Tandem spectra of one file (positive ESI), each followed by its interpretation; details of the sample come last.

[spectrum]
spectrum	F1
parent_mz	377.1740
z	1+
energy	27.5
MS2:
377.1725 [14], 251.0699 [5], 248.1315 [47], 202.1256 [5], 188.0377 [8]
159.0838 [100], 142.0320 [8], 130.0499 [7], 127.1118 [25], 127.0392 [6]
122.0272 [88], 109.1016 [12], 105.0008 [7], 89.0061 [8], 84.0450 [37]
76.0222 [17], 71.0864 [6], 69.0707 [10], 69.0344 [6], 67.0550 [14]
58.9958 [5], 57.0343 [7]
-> C16H29N2O6S+; most likely C16H28N2O6S as [M+H]+. No structure assigned. Class: Carboxylic acids and derivatives. Estimated probability 0.98.
Ranked candidates for C16H28N2O6S [M+H]+: CCCCCC(=O)CCSCC(NC(=O)CCC(N)C(=O)O)C(=O)O (in silico): 0.22; not listed: 0.78

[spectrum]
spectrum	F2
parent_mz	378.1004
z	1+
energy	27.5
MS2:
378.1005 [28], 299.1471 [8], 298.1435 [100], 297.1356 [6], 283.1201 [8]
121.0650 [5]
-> Formula only (level 4): C18H19NO6S, [M+H]+.

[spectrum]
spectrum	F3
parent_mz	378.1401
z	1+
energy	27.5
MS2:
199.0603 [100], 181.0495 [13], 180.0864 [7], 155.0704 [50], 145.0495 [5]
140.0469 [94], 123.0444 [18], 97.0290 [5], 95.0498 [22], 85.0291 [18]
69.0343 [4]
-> [M+NH4]+ of C15H20O10: Glucosyringic acid, COc1cc(C(=O)O)cc(OC)c1OC1OC(CO)C(O)C(O)C1O, or an isomer much like it. Class: Tannins. Estimated probability 0.93.
Ranked candidates for C15H20O10 [M+NH4]+: Glucosyringic acid, COc1cc(C(=O)O)cc(OC)c1OC1OC(CO)C(O)C(O)C1O: 0.40; Benzoic acid + 1O, 2MeO, O-Hex, COc1cc(C(=O)OC2OC(CO)C(O)C(O)C2O)cc(OC)c1O: 0.12; not listed: 0.48

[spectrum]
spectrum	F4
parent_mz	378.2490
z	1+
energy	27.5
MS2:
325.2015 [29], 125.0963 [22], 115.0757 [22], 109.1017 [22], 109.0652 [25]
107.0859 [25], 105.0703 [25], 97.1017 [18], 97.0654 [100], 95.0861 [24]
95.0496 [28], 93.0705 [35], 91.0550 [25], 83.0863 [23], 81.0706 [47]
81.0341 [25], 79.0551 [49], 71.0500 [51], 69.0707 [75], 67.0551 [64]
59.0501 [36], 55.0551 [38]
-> C18H36NO7+; most likely C18H32O7 as [M+NH4]+. No structure assigned. Estimated probability 0.99.

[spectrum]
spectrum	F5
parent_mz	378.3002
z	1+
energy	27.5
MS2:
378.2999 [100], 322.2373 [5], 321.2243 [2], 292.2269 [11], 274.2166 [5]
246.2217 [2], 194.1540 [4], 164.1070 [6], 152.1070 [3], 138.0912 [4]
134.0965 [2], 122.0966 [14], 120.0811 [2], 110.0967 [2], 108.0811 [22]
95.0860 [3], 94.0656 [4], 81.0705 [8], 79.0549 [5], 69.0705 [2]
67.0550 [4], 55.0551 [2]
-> The ion is C23H40NO3+. Estimated probability 0.96.

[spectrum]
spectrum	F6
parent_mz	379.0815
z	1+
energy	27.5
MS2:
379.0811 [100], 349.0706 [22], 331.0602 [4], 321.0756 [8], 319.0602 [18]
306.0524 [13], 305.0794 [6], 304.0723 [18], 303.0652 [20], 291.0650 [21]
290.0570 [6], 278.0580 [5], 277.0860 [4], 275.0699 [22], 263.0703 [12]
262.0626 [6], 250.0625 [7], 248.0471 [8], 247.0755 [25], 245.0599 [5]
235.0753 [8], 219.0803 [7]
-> The ion is C21H15O7+. Class: Arylnaphthalene lignans. Estimated probability 1.00.

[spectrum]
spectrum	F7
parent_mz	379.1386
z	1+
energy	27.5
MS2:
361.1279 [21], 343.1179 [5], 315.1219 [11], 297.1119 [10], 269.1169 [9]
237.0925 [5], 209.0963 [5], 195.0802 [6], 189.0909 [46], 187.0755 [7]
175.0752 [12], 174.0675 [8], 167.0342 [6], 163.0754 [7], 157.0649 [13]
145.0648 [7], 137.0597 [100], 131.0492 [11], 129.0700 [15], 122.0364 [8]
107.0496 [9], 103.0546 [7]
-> C19H23O8+; most likely C19H22O8 as [M+H]+. No structure assigned. Estimated probability 0.77.

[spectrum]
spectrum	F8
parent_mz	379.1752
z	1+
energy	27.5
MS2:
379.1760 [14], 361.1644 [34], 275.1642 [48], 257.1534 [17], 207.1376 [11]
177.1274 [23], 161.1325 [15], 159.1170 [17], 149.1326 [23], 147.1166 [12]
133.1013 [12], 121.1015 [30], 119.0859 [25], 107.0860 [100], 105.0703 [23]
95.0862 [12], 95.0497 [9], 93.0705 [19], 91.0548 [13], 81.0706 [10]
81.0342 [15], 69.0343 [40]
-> The ion is C20H27O7+. Estimated probability 0.99.

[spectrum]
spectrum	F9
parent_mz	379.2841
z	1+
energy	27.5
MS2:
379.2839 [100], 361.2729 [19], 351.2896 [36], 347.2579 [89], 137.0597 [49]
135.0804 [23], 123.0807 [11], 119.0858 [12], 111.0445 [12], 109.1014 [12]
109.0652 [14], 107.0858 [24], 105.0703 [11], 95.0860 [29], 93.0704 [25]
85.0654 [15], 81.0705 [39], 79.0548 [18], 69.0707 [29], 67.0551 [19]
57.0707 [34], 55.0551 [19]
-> The ion is C23H39O4+. Estimated probability 0.99.

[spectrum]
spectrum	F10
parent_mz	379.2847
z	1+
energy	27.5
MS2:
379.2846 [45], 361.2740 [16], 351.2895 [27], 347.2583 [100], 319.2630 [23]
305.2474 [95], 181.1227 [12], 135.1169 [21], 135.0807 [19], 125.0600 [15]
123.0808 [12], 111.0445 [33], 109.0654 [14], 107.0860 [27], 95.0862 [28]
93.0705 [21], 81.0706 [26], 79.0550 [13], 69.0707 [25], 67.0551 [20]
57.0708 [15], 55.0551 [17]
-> The ion is C23H39O4+. Estimated probability 0.99.

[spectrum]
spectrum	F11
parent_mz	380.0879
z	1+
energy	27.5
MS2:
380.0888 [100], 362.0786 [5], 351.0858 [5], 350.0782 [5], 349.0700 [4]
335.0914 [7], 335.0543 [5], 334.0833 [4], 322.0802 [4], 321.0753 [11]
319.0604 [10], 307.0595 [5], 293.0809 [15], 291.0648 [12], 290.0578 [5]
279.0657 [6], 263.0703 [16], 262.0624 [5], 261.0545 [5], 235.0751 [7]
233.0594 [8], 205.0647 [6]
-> C19H14N3O6+; most likely C19H13N3O6 as [M+H]+. No structure assigned. Estimated probability 0.74.
Ranked candidates for C19H13N3O6 [M+H]+: COc1cc(-c2c3cn[nH]c3nc3c2oc2c(O)c(O)ccc23)cc(O)c1O: 0.14; COc1cc(-c2c3c[nH][nH]c3nc3c2oc2c(O)c(=O)ccc23)cc(O)c1O: 0.08; not listed: 0.78

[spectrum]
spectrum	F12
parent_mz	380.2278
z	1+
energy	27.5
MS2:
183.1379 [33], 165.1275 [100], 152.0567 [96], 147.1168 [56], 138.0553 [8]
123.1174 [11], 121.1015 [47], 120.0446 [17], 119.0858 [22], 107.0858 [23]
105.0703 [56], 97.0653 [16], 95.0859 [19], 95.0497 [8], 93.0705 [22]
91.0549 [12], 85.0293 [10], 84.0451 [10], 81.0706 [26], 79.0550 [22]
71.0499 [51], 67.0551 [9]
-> C17H34NO8+; most likely C17H30O8 as [M+NH4]+. No structure assigned. Estimated probability 0.95.

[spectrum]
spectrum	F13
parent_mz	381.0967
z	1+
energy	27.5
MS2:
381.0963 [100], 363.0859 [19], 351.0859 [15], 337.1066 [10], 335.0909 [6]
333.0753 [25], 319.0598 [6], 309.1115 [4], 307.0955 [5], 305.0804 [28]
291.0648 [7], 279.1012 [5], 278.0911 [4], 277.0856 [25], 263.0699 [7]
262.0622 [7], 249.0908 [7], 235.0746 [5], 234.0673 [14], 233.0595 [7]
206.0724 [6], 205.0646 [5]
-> C21H17O7+; most likely C21H16O7 as [M+H]+. No structure assigned. Class: Arylnaphthalene lignans. Estimated probability 0.95.
Ranked candidates for C21H16O7 [M+H]+: Diphyllin, COc1cc2c(O)c3c(c(-c4ccc5c(c4)OCO5)c2cc1OC)C(=O)OC3: 0.10; Chinensinaphthol, COc1ccc(-c2c3c(c(O)c4cc5c(cc24)OCO5)COC3=O)cc1OC: 0.06; not listed: 0.84

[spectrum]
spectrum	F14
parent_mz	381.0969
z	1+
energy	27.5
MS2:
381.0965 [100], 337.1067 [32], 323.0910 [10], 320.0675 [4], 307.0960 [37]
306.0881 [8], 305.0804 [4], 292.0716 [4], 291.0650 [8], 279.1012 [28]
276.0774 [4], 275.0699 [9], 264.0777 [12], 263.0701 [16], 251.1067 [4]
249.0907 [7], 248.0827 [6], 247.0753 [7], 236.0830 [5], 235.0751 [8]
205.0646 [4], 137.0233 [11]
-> C21H17O7+; most likely C21H16O7 as [M+H]+. No structure assigned. Class: Arylnaphthalene lignans. Estimated probability 0.99.

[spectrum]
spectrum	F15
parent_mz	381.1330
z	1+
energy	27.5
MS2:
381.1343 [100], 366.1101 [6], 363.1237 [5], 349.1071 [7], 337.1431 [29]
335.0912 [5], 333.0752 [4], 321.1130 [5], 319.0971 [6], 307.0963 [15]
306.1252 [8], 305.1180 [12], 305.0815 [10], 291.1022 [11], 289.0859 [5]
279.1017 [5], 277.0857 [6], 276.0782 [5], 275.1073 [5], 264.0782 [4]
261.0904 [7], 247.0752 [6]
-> The ion is C22H21O6+. Class: Arylnaphthalene lignans. Estimated probability 0.99.

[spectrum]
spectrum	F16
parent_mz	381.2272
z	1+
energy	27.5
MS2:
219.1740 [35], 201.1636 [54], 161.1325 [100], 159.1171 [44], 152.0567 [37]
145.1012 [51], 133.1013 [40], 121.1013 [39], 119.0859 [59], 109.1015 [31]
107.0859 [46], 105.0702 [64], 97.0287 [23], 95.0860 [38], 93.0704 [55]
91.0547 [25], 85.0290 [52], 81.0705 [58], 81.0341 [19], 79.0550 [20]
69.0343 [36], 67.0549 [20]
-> The ion is C21H33O6+. Estimated probability 0.99.

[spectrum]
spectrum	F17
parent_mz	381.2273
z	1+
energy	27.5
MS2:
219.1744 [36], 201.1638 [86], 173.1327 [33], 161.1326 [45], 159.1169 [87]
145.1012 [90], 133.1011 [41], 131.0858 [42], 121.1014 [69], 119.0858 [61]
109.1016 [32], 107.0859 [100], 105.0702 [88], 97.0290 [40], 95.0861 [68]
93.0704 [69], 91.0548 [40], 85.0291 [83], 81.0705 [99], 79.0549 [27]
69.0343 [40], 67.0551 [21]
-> The ion is C21H33O6+. Estimated probability 0.93.

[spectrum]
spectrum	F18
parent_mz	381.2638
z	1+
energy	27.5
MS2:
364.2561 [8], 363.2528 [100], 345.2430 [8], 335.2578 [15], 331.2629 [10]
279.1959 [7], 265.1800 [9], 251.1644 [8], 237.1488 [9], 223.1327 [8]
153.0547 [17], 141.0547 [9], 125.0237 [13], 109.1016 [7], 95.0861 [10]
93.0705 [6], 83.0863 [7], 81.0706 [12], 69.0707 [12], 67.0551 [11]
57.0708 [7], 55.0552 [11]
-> C22H37O5+; most likely C22H36O5 as [M+H]+. No structure assigned. Estimated probability 0.97.

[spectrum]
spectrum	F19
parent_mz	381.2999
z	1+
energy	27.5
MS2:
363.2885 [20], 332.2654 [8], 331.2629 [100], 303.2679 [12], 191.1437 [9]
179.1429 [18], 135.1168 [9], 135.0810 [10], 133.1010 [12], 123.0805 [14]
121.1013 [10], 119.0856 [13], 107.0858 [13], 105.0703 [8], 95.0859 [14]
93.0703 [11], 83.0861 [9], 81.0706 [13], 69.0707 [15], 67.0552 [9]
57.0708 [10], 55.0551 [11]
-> The ion is C23H41O4+. Estimated probability 1.00.

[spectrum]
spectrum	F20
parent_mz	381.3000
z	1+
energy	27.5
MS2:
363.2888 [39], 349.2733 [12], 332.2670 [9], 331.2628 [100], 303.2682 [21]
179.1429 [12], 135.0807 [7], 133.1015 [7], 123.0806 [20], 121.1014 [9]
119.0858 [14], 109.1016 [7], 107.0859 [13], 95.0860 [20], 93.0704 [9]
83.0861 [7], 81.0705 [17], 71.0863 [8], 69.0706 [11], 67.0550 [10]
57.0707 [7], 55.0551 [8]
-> The ion is C23H41O4+. Estimated probability 1.00.

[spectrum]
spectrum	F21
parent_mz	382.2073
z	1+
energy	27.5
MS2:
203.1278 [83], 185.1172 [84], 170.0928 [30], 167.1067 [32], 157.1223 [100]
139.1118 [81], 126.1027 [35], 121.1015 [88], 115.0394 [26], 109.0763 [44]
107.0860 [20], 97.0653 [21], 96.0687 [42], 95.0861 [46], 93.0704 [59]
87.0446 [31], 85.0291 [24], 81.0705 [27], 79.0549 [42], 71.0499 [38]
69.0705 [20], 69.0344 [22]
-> C16H32NO9+; most likely C16H28O9 as [M+NH4]+. No structure assigned. Estimated probability 0.97.

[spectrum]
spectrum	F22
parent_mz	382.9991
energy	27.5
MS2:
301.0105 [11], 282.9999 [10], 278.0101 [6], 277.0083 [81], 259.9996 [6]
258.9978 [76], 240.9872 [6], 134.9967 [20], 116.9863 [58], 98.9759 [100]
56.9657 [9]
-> Not annotated.

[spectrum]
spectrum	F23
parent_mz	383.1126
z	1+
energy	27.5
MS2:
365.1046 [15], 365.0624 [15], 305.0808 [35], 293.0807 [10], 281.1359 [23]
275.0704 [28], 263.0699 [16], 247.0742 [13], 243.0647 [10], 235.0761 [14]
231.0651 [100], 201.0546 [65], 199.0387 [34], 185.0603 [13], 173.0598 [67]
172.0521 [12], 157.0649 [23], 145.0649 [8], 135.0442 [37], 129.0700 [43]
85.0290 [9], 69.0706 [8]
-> C21H19O7+; most likely C21H18O7 as [M+H]+. No structure assigned. Estimated probability 0.88.
Ranked candidates for C21H18O7 [M+H]+: Austrobailignan 1, COc1cc(C2c3cc4c(cc3CC3COC(=O)C32)OCO4)cc2c1OCO2: 0.21; COC1OC(=O)C(=Cc2ccc3c(c2)OCO3)C1Cc1ccc2c(c1)OCO2: 0.09; not listed: 0.70

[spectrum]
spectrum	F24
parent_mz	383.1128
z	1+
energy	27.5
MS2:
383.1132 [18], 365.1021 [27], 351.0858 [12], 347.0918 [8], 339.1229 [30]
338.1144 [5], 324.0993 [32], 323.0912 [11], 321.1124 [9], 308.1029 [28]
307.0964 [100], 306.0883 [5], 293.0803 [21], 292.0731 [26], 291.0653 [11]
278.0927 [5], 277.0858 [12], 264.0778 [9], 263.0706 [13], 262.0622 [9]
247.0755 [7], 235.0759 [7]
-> The ion is C21H19O7+. Class: Arylnaphthalene lignans. Estimated probability 0.99.

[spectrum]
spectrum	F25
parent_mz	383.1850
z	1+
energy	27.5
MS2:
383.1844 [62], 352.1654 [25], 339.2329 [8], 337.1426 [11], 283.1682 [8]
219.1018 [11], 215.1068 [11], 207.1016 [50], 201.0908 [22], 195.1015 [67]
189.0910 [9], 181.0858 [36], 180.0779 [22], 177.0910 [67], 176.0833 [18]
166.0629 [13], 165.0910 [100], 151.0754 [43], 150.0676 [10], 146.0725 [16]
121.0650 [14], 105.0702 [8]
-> The ion is C23H27O5+. Estimated probability 0.98.

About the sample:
Species named by the depositors: Rostellularia procumbens
Mass spectrometer: Q Exactive
Dataset: Reference metabolome of Rostellularia procumbens, several tissues, redundant spectra removed
